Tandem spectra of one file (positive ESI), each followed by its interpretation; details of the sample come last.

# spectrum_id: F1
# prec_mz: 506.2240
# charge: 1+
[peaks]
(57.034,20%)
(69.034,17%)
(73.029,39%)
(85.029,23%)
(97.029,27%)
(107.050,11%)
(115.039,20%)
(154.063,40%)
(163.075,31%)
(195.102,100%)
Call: Fragment formulas: 195.102 C11H15O3+, 73.029 C3H5O2+. Likely formula C22H32O12 ([M+NH4]+, ion C22H36NO12+). Class: Organooxygen compounds. (p = 0.99). CE 27.5.
Structure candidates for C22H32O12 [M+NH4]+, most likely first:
  0.12 C=CCc1cc(OC)c(OC2OC(COC3OCC(O)C(O)C3O)C(O)C(O)C2O)c(OC)c1 (in silico)
  0.88 none of these

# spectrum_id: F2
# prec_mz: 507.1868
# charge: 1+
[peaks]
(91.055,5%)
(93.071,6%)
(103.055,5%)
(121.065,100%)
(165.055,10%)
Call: Main product ions: 165.055 C9H9O3+, 121.065 C8H9O+, 93.071 C7H9+. The ion is C25H31O11+. (p = 0.99). CE 27.5.

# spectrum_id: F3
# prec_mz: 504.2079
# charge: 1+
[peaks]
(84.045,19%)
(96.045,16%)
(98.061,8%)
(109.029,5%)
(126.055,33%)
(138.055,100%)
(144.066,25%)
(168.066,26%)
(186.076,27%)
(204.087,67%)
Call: Assigned ions: 204.087 C8H14NO5+, 186.076 C8H12NO4+, 138.055 C7H8NO2+, 126.055 C6H8NO2+. The ion is C22H34NO12+. Class: Organooxygen compounds. (p = 1.00). CE 27.5.

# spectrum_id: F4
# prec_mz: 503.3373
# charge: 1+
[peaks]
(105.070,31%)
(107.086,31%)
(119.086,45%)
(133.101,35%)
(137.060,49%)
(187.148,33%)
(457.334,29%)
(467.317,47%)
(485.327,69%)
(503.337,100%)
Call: Fragments: 485.327 C30H45O5+, 467.317 C30H43O4+, 187.148 C14H19+, 137.060 C8H9O2+, 133.101 C10H13+, 119.086 C9H11+. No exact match. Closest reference: Asiatic Acid, CC1CCC2(C(=O)O)CCC3(C)C(=CCC4C5(C)CC(O)C(O)C(C)(CO)C5CCC43C)C2C1C ([M+H-H2O]+ 471.3469), shifted by +31.9898 (+O2). (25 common, 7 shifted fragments) Ion formula C30H47O6+. The scaffold is a hypothesis. CE 27.5.

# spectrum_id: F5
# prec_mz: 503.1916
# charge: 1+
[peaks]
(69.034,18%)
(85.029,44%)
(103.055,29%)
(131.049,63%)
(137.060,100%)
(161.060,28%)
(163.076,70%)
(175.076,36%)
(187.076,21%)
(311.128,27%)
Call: Main product ions: 163.076 C10H11O2+, 137.060 C8H9O2+, 131.049 C9H7O+, 85.029 C4H5O2+. The ion is C26H31O10+. (p = 0.99). CE 27.5.

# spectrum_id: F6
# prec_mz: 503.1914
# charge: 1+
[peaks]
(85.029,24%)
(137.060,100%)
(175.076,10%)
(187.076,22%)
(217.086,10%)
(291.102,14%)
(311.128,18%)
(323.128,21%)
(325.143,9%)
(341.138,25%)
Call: Main product ions: 341.138 C20H21O5+, 323.128 C20H19O4+, 311.128 C19H19O4+, 187.076 C12H11O2+, 137.060 C8H9O2+, 85.029 C4H5O2+. Level 3: related to the [M+H-H2O]+ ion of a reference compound, COc1cc(C(O)C2COC(c3ccc(OC4OC(CO)C(O)C(O)C4O)c(OC)c3)C2CO)ccc1O, with -H2O (-18.0106 Da). 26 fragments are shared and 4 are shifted. Ion formula C26H31O10+. Treat the relationship as a lead only. CE 27.5.

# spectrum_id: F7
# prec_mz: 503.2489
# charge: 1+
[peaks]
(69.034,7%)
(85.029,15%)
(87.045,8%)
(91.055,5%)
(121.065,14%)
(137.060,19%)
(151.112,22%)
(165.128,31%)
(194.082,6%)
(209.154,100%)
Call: Peaks explained: 209.154 C13H21O2+, 165.128 C11H17O+, 151.112 C10H15O+, 137.060 C8H9O2+. Likely formula C24H38O11 ([M+H]+, ion C24H39O11+). Class: Fatty Acyls. (p = 0.91). CE 27.5.

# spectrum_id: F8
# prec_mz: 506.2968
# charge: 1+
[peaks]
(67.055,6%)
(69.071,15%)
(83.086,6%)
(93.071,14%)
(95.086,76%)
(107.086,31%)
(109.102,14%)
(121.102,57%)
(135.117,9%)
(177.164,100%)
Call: Assigned ions: 177.164 C13H21+, 121.102 C9H13+, 107.086 C8H11+, 95.086 C7H11+, 93.071 C7H9+, 69.071 C5H9+. Likely formula C24H40O10 ([M+NH4]+, ion C24H44NO10+). (p = 0.96). CE 27.5.
Structure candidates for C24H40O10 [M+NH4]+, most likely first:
  0.23 alpha-Ionol O-[arabinosyl-(1->6)-glucoside], CC1=CCCC(C)(C)C1C=CC(C)OC1OC(COC2OC(CO)C(O)C2O)C(O)C(O)C1O
  0.12 CC1=C(C=CC(C)OC2OC(COC3OCC(O)C(O)C3O)C(O)C(O)C2O)C(C)(C)CCC1 (in silico)
  0.65 none of these

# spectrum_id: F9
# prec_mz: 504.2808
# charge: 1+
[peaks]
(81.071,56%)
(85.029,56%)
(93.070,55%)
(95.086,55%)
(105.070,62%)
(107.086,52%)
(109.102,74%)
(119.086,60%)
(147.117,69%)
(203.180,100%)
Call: Assigned ions: 203.180 C15H23+, 147.117 C11H15+, 109.102 C8H13+, 105.070 C8H9+. Likely formula C24H38O10 ([M+NH4]+, ion C24H42NO10+). Class: Prenol lipids. (p = 0.98). CE 27.5.

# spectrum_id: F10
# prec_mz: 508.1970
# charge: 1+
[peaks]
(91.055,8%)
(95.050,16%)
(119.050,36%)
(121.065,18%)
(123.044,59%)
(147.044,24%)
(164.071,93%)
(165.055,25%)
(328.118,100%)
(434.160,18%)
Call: Main product ions: 328.118 C18H18NO5+, 164.071 C9H10NO2+. Level 4: C28H30NO8+. CE 27.5.

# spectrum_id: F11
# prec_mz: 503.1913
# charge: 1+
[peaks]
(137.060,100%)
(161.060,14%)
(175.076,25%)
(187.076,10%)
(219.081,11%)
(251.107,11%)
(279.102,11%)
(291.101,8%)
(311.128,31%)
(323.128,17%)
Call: Assigned ions: 323.128 C20H19O4+, 311.128 C19H19O4+, 175.076 C11H11O2+, 137.060 C8H9O2+. Putatively Dehydrodiconiferyl alcohol 4-O-beta-D-glucopyranoside (C26H32O11, [M+H-H2O]+): COc1cc(C2Oc3c(OC)cc(C=CCO)cc3C2CO)ccc1OC1OC(CO)C(O)C(O)C1O A positional isomer or stereoisomer could give the same spectrum. Belongs to Phenylpropanoids and polyketides > 2-arylbenzofuran flavonoids. CE 27.5.

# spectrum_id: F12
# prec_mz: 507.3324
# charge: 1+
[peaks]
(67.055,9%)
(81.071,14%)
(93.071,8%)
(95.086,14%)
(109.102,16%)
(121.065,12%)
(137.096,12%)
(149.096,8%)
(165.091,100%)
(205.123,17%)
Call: Fragment formulas: 205.123 C13H17O2+, 165.091 C10H13O2+. Likely formula C29H46O7 ([M+H]+, ion C29H47O7+). Class: Prenol lipids. (p = 0.79). CE 27.5.

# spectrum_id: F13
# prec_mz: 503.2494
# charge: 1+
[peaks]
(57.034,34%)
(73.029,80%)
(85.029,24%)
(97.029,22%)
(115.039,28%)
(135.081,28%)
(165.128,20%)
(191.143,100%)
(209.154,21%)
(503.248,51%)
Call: Fragment formulas: 191.143 C13H19O+, 135.081 C9H11O+, 115.039 C5H7O3+, 85.029 C4H5O2+, 73.029 C3H5O2+, 57.034 C3H5O+. The ion is C24H39O11+. (p = 0.99). CE 27.5.

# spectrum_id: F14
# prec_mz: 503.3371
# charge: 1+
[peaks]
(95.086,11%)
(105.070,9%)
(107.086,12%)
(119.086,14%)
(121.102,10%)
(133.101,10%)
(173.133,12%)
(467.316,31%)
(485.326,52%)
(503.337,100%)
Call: Fragments: 485.326 C30H45O5+, 467.316 C30H43O4+, 119.086 C9H11+. Likely formula C30H46O6 ([M+H]+, ion C30H47O6+). (p = 0.85). CE 27.5.

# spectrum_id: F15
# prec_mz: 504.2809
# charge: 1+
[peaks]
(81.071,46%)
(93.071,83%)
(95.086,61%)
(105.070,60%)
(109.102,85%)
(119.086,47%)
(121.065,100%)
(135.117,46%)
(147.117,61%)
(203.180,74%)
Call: Main product ions: 121.065 C8H9O+, 109.102 C8H13+, 93.071 C7H9+. Likely formula C24H38O10 ([M+NH4]+, ion C24H42NO10+). Class: Prenol lipids. (p = 0.95). CE 27.5.

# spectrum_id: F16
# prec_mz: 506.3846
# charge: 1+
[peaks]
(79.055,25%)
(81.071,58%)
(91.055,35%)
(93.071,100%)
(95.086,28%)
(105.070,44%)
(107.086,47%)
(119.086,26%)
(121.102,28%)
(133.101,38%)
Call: Fragments: 107.086 C8H11+, 93.071 C7H9+, 81.071 C6H9+. The ion is C30H52NO5+. (p = 1.00). CE 27.5.

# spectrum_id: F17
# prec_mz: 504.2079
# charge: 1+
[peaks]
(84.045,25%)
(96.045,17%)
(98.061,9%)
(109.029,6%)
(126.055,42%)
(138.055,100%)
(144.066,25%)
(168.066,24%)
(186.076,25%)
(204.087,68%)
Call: Assigned ions: 204.087 C8H14NO5+, 144.066 C6H10NO3+, 138.055 C7H8NO2+, 126.055 C6H8NO2+. The ion is C22H34NO12+. Class: Organooxygen compounds. (p = 1.00). CE 27.5.

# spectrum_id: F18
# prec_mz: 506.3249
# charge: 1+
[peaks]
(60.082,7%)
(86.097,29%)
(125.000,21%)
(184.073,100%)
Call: Fragments: 184.073 C5H15NO4P+, 125.000 C2H6O4P+, 86.097 C5H12N+, 60.082 C3H10N+. lysophosphatidylcholine; LPC 17:2; C25H48NO7P; [M+H]+. CE 27.5.

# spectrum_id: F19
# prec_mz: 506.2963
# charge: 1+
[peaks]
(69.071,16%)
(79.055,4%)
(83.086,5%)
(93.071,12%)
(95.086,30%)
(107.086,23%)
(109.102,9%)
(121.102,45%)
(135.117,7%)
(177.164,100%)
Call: Main product ions: 177.164 C13H21+, 121.102 C9H13+, 107.086 C8H11+, 95.086 C7H11+. Likely formula C24H40O10 ([M+NH4]+, ion C24H44NO10+). (p = 0.97). CE 27.5.
Structure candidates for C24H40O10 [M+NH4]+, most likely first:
  0.23 alpha-Ionol O-[arabinosyl-(1->6)-glucoside], CC1=CCCC(C)(C)C1C=CC(C)OC1OC(COC2OC(CO)C(O)C2O)C(O)C(O)C1O
  0.12 CC1=C(C=CC(C)OC2OC(COC3OCC(O)C(O)C3O)C(O)C(O)C2O)C(C)(C)CCC1 (in silico)
  0.65 none of these

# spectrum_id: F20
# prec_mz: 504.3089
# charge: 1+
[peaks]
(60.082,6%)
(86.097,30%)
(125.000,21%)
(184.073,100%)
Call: Assigned ions: 184.073 C5H15NO4P+, 125.000 C2H6O4P+, 86.097 C5H12N+. Lipid: LPC 17:3 (C25H46NO7P, [M+H]+). The chain is known only by its carbons and double bonds. CE 27.5.

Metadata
Species named by the depositors: Osmanthus fragrans
Mass spectrometer: Q Exactive
Data set: Reference metabolome of Osmanthus fragrans, several tissues, redundant spectra removed
